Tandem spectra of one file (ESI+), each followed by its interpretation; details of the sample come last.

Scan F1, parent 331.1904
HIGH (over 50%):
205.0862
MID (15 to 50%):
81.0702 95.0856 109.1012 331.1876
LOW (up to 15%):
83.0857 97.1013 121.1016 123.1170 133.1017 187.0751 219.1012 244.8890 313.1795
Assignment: The ion is C20H27O4+. Estimated probability 0.94. Retention time: 5.0 min.
Peaks: 331.1876 = C20H27O4+ precursor; 313.1795 = C20H25O3+ loss of H2O; 219.1012 = C13H15O3+; 205.0862 = C12H13O3+; 187.0751 = C12H11O2+; 133.1017 = C10H13+; 123.1170 = C9H15+; 121.1016 = C9H13+; 109.1012 = C8H13+; 97.1013 = C7H13+; 95.0856 = C7H11+; 83.0857 = C6H11+; 81.0702 = C6H9+

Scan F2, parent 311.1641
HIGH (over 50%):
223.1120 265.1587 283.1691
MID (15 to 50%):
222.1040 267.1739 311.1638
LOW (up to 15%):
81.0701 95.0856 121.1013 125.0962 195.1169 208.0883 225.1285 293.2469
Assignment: The ion is C20H23O3+. Estimated probability 0.97. Retention time: 5.2 min.
Peaks: 311.1638 = C20H23O3+ precursor; 283.1691 = C19H23O2+ loss of CO; 267.1739 = C19H23O+ loss of CO2; 265.1587 = C19H21O+ loss of CH2O2; 225.1285 = C16H17O+ loss of C4H6O2; 223.1120 = C16H15O+ loss of C4H8O2; 222.1040 = C16H14O+•; 195.1169 = C15H15+; 125.0962 = C8H13O+; 95.0856 = C7H11+; 81.0701 = C6H9+

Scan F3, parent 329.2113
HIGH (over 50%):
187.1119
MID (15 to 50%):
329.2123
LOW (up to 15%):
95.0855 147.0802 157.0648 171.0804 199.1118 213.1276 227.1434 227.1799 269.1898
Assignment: The ion is C21H29O3+. Estimated probability 1.00. Retention time: 5.4 min.
Peaks: 329.2123 = C21H29O3+ precursor; 269.1898 = C19H25O+ loss of C2H4O2; 227.1434 = C16H19O+; 213.1276 = C15H17O+; 199.1118 = C14H15O+; 187.1119 = C13H15O+; 171.0804 = C12H11O+

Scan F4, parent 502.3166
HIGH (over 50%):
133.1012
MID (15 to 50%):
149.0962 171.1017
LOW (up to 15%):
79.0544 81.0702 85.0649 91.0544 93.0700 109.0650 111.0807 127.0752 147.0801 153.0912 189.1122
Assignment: C29H40O6, [M+NH4]+: CCCc1ccc(C2OC(C(O)CO)C3OC(c4ccc(CCC)cc4)OC(CCC)C3O2)cc1 or an isomer (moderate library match). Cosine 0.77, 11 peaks. Retention time: 5.5 min.
Peaks: 189.1122 = C9H17O4+; 171.1017 = C9H15O3+; 153.0912 = C9H13O2+; 149.0962 = C10H13O+; 147.0801 = C10H11O+; 133.1012 = C10H13+; 109.0650 = C7H9O+; 91.0544 = C7H7+; 85.0649 = C5H9O+; 79.0544 = C6H7+

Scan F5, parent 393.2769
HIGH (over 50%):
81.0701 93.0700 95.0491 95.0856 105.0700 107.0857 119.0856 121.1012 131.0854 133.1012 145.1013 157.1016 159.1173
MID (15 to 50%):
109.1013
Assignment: Level 3: related to the [M+H]+ ion of a known compound, CC12CCC3C(CCC4CC(=NO)CCC43C)C1CCC2O, with +C3H5NO2 (+87.0320 Da). (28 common, 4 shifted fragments) Ion C22H37N2O4+, neutral C22H36N2O4. Treat the relationship as a lead only. Retention time: 5.5 min.
Peaks: 159.1173 = C12H15+; 157.1016 = C12H13+; 145.1013 = C11H13+; 133.1012 = C10H13+; 131.0854 = C10H11+; 121.1012 = C9H13+; 119.0856 = C9H11+; 109.1013 = C8H13+; 107.0857 = C8H11+; 105.0700 = C8H9+; 95.0856 = C7H11+; 93.0700 = C7H9+; 81.0701 = C6H9+

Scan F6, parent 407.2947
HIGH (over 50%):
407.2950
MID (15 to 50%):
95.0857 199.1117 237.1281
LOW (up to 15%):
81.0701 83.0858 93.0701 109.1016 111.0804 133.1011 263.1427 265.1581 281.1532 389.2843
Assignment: The ion is C28H39O2+. Estimated probability 0.97. Retention time: 5.7 min.
Peaks: 407.2950 = C28H39O2+ precursor; 389.2843 = C28H37O+ loss of H2O; 281.1532 = C19H21O2+; 265.1581 = C19H21O+; 263.1427 = C19H19O+; 237.1281 = C17H17O+; 199.1117 = C14H15O+; 133.1011 = C10H13+; 111.0804 = C7H11O+; 109.1016 = C8H13+; 95.0857 = C7H11+; 93.0701 = C7H9+; 83.0858 = C6H11+; 81.0701 = C6H9+

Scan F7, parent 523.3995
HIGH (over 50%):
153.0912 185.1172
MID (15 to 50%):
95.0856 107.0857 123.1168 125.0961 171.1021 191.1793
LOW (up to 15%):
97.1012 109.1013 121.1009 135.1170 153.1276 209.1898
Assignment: Level 4: C31H54O6 | [M+H]+. Retention time: 5.8 min.
Peaks: 209.1898 = C14H25O+; 191.1793 = C14H23+; 185.1172 = C10H17O3+; 171.1021 = C9H15O3+; 153.1276 = C10H17O+; 153.0912 = C9H13O2+; 135.1170 = C10H15+; 125.0961 = C8H13O+; 123.1168 = C9H15+; 121.1009 = C9H13+; 109.1013 = C8H13+; 107.0857 = C8H11+; 97.1012 = C7H13+; 95.0856 = C7H11+

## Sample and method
Organism or sample type: Cucumis melo
Mass spectrometer: Q Exactive
Study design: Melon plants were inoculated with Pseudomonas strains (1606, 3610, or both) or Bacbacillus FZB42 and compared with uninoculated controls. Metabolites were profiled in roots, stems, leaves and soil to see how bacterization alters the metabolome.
Treatment: Pseudomonas 1606
Material: leaf 1
Project: bacterized plants
Repository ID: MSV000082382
